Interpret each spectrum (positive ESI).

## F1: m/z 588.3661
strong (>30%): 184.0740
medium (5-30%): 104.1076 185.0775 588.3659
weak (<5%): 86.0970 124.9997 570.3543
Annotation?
[M+H]+ of PC 22:3, C30H54NO8P. tR 5.8 min.
Peak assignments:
- 104.1076: C5H14NO+
- 184.0740: C5H15NO4P+
- 570.3543: C30H53NO7P+ (H2O lost)
- 588.3659: C30H55NO8P+ (precursor)

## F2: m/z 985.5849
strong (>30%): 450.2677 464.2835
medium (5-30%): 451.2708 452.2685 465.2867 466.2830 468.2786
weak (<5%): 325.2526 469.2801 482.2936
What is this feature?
Unassigned. tR 5.0 min.

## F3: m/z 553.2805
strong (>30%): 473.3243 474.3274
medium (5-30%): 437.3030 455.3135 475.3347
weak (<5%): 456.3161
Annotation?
Ion C27H46NaO8S+, likely [M+Na]+ of C27H46O8S; structure open. Likely class: Steroids and steroid derivatives. tR 5.2 min.
Peak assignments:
- 455.3135: C27H44NaO4+ (H2O4S lost)
- 473.3243: C27H46NaO5+ (SO3 lost)

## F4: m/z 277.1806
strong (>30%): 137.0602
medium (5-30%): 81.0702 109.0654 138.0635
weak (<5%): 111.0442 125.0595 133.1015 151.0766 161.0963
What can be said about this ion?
The ion is C17H25O3+. tR 5.6 min.
Peak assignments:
- 81.0702: C6H9+
- 109.0654: C7H9O+
- 125.0595: C7H9O2+
- 137.0602: C8H9O2+
- 161.0963: C11H13O+

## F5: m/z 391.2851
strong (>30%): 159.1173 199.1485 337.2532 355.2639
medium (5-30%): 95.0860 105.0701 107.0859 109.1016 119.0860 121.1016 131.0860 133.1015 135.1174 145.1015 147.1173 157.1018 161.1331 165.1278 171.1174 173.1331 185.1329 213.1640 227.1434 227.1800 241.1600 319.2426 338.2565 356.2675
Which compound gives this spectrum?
The ion is C24H39O4+. Likely class: Steroids and steroid derivatives. Possibly formed in the source. tR 5.9 min.
Peak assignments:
- 95.0860: C7H11+
- 105.0701: C8H9+
- 107.0859: C8H11+
- 109.1016: C8H13+
- 119.0860: C9H11+
- 121.1016: C9H13+
- 131.0860: C10H11+
- 133.1015: C10H13+
- 135.1174: C10H15+
- 145.1015: C11H13+
- 147.1173: C11H15+
- 157.1018: C12H13+
- 159.1173: C12H15+
- 161.1331: C12H17+
- 165.1278: C11H17O+
- 171.1174: C13H15+
- 173.1331: C13H17+
- 185.1329: C14H17+
- 199.1485: C15H19+
- 213.1640: C16H21+
- 227.1800: C17H23+
- 319.2426: C24H31+ (H8O4 lost)
- 337.2532: C24H33O+ (3 H2O lost)
- 355.2639: C24H35O2+ (2 H2O lost)

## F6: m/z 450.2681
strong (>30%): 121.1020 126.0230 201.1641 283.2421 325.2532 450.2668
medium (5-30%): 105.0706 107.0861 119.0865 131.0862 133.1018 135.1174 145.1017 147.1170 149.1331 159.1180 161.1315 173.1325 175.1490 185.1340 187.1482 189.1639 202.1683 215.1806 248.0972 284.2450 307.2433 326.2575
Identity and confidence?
The ion is C25H40NO4S+. Likely class: Steroids and steroid derivatives. tR 5.0 min.
Peak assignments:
- 105.0706: C8H9+
- 107.0861: C8H11+
- 119.0865: C9H11+
- 121.1020: C9H13+
- 126.0230: C2H8NO3S+
- 131.0862: C10H11+
- 133.1018: C10H13+
- 135.1174: C10H15+
- 145.1017: C11H13+
- 147.1170: C11H15+
- 149.1331: C11H17+
- 159.1180: C12H15+
- 173.1325: C13H17+
- 175.1490: C13H19+
- 187.1482: C14H19+
- 189.1639: C14H21+
- 201.1641: C15H21+
- 215.1806: C16H23+
- 283.2421: C21H31+
- 307.2433: C23H31+
- 325.2532: C23H33O+
- 450.2668: C25H40NO4S+ (precursor)

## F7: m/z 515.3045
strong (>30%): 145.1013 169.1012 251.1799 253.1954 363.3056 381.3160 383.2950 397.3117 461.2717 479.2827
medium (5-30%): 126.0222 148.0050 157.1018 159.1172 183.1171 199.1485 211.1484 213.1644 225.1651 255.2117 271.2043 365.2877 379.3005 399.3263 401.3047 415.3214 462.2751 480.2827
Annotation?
The ion is C27H47O7S+. Likely class: Steroids and steroid derivatives. tR 5.1 min.
Peak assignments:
- 145.1013: C11H13+
- 157.1018: C12H13+
- 159.1172: C12H15+
- 169.1012: C13H13+
- 183.1171: C14H15+
- 199.1485: C15H19+
- 211.1484: C16H19+
- 213.1644: C16H21+
- 225.1651: C17H21+
- 251.1799: C19H23+
- 253.1954: C19H25+
- 255.2117: C19H27+
- 365.2877: C23H41OS+
- 383.2950: C26H39O2+
- 401.3047: C26H41O3+
- 415.3214: C27H43O3+ (H4O4S lost)
- 461.2717: C27H41O4S+ (3 H2O lost)
- 479.2827: C27H43O5S+ (2 H2O lost)

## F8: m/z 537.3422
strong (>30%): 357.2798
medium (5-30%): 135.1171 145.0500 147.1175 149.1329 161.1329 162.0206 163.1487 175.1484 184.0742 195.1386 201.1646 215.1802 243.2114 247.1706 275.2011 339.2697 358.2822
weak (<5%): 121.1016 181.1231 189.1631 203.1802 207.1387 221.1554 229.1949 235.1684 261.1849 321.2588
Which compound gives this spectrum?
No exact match. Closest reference: 23-carboxy-7-hydroxy-24-norcholan-3-yl b-D-glucopyranosiduronic acid, CC(CCC(=O)O)C1CCC2C3C(O)CC4CC(OC5OC(C(=O)O)C(O)C(O)C5O)CCC4(C)C3CCC12C ([M+H-H2O]+ 551.3215), shifted by -13.9793 (+H2 -O). Ion formula C30H49O8+. Suggests a carbonyl reduced to CH2. tR 5.0 min.
Peak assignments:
- 121.1016: C9H13+
- 135.1171: C10H15+
- 145.0500: C6H9O4+
- 147.1175: C11H15+
- 149.1329: C11H17+
- 161.1329: C12H17+
- 163.1487: C12H19+
- 175.1484: C13H19+
- 181.1231: C11H17O2+
- 195.1386: C12H19O2+
- 201.1646: C15H21+
- 203.1802: C15H23+
- 207.1387: C13H19O2+
- 215.1802: C16H23+
- 221.1554: C14H21O2+
- 229.1949: C17H25+
- 243.2114: C18H27+
- 247.1706: C16H23O2+
- 261.1849: C17H25O2+
- 275.2011: C18H27O2+
- 339.2697: C24H35O+
- 357.2798: C24H37O2+

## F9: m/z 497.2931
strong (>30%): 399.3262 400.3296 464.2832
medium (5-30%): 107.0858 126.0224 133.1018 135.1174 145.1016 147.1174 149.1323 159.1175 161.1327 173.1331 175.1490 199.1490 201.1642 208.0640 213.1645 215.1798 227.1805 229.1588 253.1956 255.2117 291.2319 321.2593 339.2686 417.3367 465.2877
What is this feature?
[M+H-2H2O]+ of C27H48O8S: 5b-Cyprinol sulfate, CC(CCCC(CO)COS(=O)(=O)O)C1CCC2C3C(O)CC4CC(O)CCC4(C)C3CC(O)C12C, or an isomer much like it. Likely class: Steroids and steroid derivatives. tR 5.4 min.
Candidates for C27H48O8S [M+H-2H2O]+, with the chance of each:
- 5b-Cyprinol sulfate, CC(CCCC(CO)COS(=O)(=O)O)C1CCC2C3C(O)CC4CC(O)CCC4(C)C3CC(O)C12C 0.29
- other 0.71
Peak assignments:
- 107.0858: C8H11+
- 133.1018: C10H13+
- 135.1174: C10H15+
- 145.1016: C11H13+
- 147.1174: C11H15+
- 149.1323: C11H17+
- 159.1175: C12H15+
- 161.1327: C12H17+
- 173.1331: C13H17+
- 175.1490: C13H19+
- 199.1490: C15H19+
- 201.1642: C15H21+
- 213.1645: C16H21+
- 215.1798: C16H23+
- 227.1805: C17H23+
- 229.1588: C16H21O+
- 253.1956: C19H25+
- 255.2117: C19H27+
- 291.2319: C19H31O2+
- 321.2593: C24H33+
- 339.2686: C24H35O+
- 399.3262: C27H43O2+ (H2O4S lost)
- 417.3367: C27H45O3+ (SO3 lost)

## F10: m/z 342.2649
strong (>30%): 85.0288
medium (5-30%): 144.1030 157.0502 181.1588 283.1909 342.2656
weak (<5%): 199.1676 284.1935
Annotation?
[M+H]+ of CAR 12:1, C19H35NO4 (rule-based lipid annotation). tR 5.3 min.
Peak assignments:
- 85.0288: C4H5O2+
- 144.1030: C7H14NO2+
- 157.0502: C7H9O4+
- 181.1588: C12H21O+
- 283.1909: C16H27O4+ (C3H9N lost)
- 342.2656: C19H36NO4+ (precursor)

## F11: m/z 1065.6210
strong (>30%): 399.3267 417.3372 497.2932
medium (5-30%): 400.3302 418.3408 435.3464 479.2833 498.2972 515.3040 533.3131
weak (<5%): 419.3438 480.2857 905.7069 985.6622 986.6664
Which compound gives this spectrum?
The ion is C54H97O16S2+. Likely class: Steroids and steroid derivatives. tR 5.5 min.
Candidates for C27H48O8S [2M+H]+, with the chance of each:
- 5b-Cyprinol sulfate, CC(CCCC(CO)COS(=O)(=O)O)C1CCC2C3C(O)CC4CC(O)CCC4(C)C3CC(O)C12C 0.24
- CC(CCCC(CO)COS(=O)(=O)O)C1CCC2C3C(O)CC4CC(O)CCC4(C)C3C(O)CC12C 0.07
- CC(CCCC(C)(O)COS(=O)(=O)O)C1CCC2C3C(O)CC4CC(O)CCC4(C)C3CC(O)C12C 0.03
- other 0.66
Peak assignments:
- 399.3267: C27H43O2+
- 417.3372: C27H45O3+
- 435.3464: C27H47O4+
- 985.6622: C54H97O13S+ (SO3 lost)

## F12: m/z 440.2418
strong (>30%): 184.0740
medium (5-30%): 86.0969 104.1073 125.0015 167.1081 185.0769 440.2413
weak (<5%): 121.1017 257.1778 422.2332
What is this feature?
[M+H]+ of PC 11:0, C19H38NO8P. tR 4.5 min.
Peak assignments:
- 86.0969: C5H12N+
- 104.1073: C5H14NO+
- 121.1017: C9H13+
- 167.1081: C10H15O2+
- 184.0740: C5H15NO4P+
- 440.2413: C19H39NO8P+ (precursor)

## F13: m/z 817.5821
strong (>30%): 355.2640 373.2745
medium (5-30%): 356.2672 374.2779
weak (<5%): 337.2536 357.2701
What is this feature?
The ion is C48H81O10+. Likely class: Steroids and steroid derivatives. tR 5.6 min.
Candidates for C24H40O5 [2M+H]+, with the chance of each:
- cholic acid, CC(CCC(=O)O)C1CCC2C3C(O)CC4CC(O)CCC4(C)C3CC(O)C12C 0.30
- other 0.70
Peak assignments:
- 337.2536: C24H33O+
- 355.2640: C24H35O2+
- 373.2745: C24H37O3+

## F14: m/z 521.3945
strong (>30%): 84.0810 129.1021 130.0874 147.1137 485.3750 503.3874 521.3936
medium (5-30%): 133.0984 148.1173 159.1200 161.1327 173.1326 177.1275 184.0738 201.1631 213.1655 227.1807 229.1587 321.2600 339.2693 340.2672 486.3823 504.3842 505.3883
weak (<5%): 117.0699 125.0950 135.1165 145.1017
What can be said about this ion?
Putatively Lys-HDCA (C30H52N2O5, [M+H]+): CC(CCC(=O)NC(CCCCN)C(=O)O)C1CCC2C3CC(O)C4CC(O)CCC4(C)C3CCC12C The spectrum does not separate it from Lys-CDCA (CC(CCC(=O)NC(CCCCN)C(=O)O)C1CCC2C3C(O)CC4CC(O)CCC4(C)C3CCC12C). tR 4.6 min.
Peak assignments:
- 84.0810: C5H10N+
- 129.1021: C6H13N2O+
- 130.0874: C6H12NO2+
- 133.0984: C5H13N2O2+
- 135.1165: C10H15+
- 145.1017: C11H13+
- 147.1137: C6H15N2O2+
- 161.1327: C12H17+
- 173.1326: C13H17+
- 177.1275: C12H17O+
- 227.1807: C17H23+
- 229.1587: C16H21O+
- 485.3750: C30H49N2O3+ (2 H2O lost)
- 486.3823: C30H50N2O3+•
- 503.3874: C30H51N2O4+ (H2O lost)
- 521.3936: C30H53N2O5+ (precursor)

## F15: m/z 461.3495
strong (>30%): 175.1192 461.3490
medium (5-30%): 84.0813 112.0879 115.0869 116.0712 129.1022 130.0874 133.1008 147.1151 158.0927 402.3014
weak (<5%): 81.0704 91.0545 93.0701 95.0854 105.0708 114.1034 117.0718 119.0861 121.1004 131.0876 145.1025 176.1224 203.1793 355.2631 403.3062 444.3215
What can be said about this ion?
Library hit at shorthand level: FA 20:4 amide of arginine | C26H44N4O3 | [M+H]+. Compound class: N-acyl amide. tR 5.9 min.
Peak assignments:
- 81.0704: C6H9+
- 91.0545: C7H7+
- 93.0701: C7H9+
- 95.0854: C7H11+
- 105.0708: C8H9+
- 112.0879: C5H10N3+
- 114.1034: C5H12N3+
- 115.0869: C5H11N2O+
- 116.0712: C5H10NO2+
- 119.0861: C9H11+
- 133.1008: C10H13+
- 145.1025: C11H13+
- 158.0927: C6H12N3O2+
- 175.1192: C6H15N4O2+
- 203.1793: C15H23+
- 402.3014: C25H40NO3+ (CH5N3 lost)
- 444.3215: C26H42N3O3+ (NH3 lost)
- 461.3490: C26H45N4O3+ (precursor)

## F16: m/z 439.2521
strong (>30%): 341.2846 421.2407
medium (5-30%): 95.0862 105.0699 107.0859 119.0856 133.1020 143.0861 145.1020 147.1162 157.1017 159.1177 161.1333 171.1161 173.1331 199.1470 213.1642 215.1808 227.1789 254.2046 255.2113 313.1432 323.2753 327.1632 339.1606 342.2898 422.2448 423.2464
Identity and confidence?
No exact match. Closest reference: a known compound, CC(CCCO)C1CCC2C3C(O)CC4CC(O)CCC4(C)C3CC(O)C12C ([M+H-2H2O]+ 359.2945), shifted by +79.9568 (+O3S). Ion formula C24H39O5S+. Likely change: sulfate added. The formula is firmer than the structure. tR 5.3 min.
Peak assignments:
- 95.0862: C7H11+
- 105.0699: C8H9+
- 107.0859: C8H11+
- 119.0856: C9H11+
- 133.1020: C10H13+
- 143.0861: C11H11+
- 145.1020: C11H13+
- 157.1017: C12H13+
- 159.1177: C12H15+
- 161.1333: C12H17+
- 173.1331: C13H17+
- 213.1642: C16H21+
- 215.1808: C16H23+
- 227.1789: C17H23+
- 254.2046: C19H26+•
- 255.2113: C19H27+
- 327.1632: C17H27O4S+
- 341.2846: C24H37O+ (H2O4S lost)
- 421.2407: C24H37O4S+ (H2O lost)

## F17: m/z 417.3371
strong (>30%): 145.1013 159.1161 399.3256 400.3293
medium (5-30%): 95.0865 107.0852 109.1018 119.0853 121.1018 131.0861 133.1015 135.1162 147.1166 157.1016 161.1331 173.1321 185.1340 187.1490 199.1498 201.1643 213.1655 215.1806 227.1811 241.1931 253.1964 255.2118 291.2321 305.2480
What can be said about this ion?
The ion is C27H45O3+. Likely class: Steroids and steroid derivatives. tR 5.5 min.
Peak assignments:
- 95.0865: C7H11+
- 107.0852: C8H11+
- 109.1018: C8H13+
- 119.0853: C9H11+
- 121.1018: C9H13+
- 131.0861: C10H11+
- 133.1015: C10H13+
- 135.1162: C10H15+
- 145.1013: C11H13+
- 147.1166: C11H15+
- 157.1016: C12H13+
- 161.1331: C12H17+
- 173.1321: C13H17+
- 187.1490: C14H19+
- 201.1643: C15H21+
- 215.1806: C16H23+
- 227.1811: C17H23+
- 255.2118: C19H27+
- 291.2321: C19H31O2+
- 305.2480: C20H33O2+
- 399.3256: C27H43O2+ (H2O lost)

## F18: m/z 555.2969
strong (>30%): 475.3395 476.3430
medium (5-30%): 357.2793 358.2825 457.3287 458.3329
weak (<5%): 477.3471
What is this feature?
Ion C27H48NaO8S+, likely [M+Na]+ of C27H48O8S; structure open. Likely class: Steroids and steroid derivatives. tR 5.5 min.
Peak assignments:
- 357.2793: C24H37O2+
- 457.3287: C27H46NaO4+ (H2O4S lost)
- 475.3395: C27H48NaO5+ (SO3 lost)

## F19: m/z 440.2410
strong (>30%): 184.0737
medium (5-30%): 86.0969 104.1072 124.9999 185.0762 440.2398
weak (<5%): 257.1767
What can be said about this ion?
[M+H]+ of PC 11:0, C19H38NO8P. tR 4.4 min.
Peak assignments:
- 86.0969: C5H12N+
- 104.1072: C5H14NO+
- 124.9999: C2H6O4P+
- 184.0737: C5H15NO4P+
- 440.2398: C19H39NO8P+ (precursor)

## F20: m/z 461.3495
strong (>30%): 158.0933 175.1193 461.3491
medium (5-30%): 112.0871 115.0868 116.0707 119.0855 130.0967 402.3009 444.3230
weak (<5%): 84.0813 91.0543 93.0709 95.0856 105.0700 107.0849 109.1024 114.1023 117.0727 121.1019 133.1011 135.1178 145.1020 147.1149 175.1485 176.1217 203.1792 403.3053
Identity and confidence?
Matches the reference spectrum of FA 20:4 amide of arginine: C26H44N4O3, ion [M+H]+. Belongs to N-acyl amide. tR 5.9 min.
Peak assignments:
- 91.0543: C7H7+
- 93.0709: C7H9+
- 95.0856: C7H11+
- 105.0700: C8H9+
- 107.0849: C8H11+
- 109.1024: C8H13+
- 112.0871: C5H10N3+
- 114.1023: C5H12N3+
- 115.0868: C5H11N2O+
- 116.0707: C5H10NO2+
- 119.0855: C9H11+
- 121.1019: C9H13+
- 133.1011: C10H13+
- 135.1178: C10H15+
- 145.1020: C11H13+
- 158.0933: C6H12N3O2+
- 175.1193: C6H15N4O2+
- 175.1485: C13H19+
- 203.1792: C15H23+
- 402.3009: C25H40NO3+ (CH5N3 lost)
- 444.3230: C26H42N3O3+ (NH3 lost)
- 461.3491: C26H45N4O3+ (precursor)

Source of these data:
Organism or sample type: Kyphosus
Mass spectrometer: maXis
Preparation in this study: Digesta homogenized in 50% MeOH/H2O (1:20 w/v), extracted at 4 C, dried, reconstituted with sulfadimethoxine internal standard. Kinetex polar C18 column, water/acetonitrile with 0.1% formic acid, Bruker maXis HD qToF, ESI positive, DDA.
Gut section: midgut
Material: gut digesta
Extract: 50% MeOH/H2O
Method: polar C18, ESI positive, DDA, maXis HD
Study: Fishgut Samples from Kona June 2019
Repository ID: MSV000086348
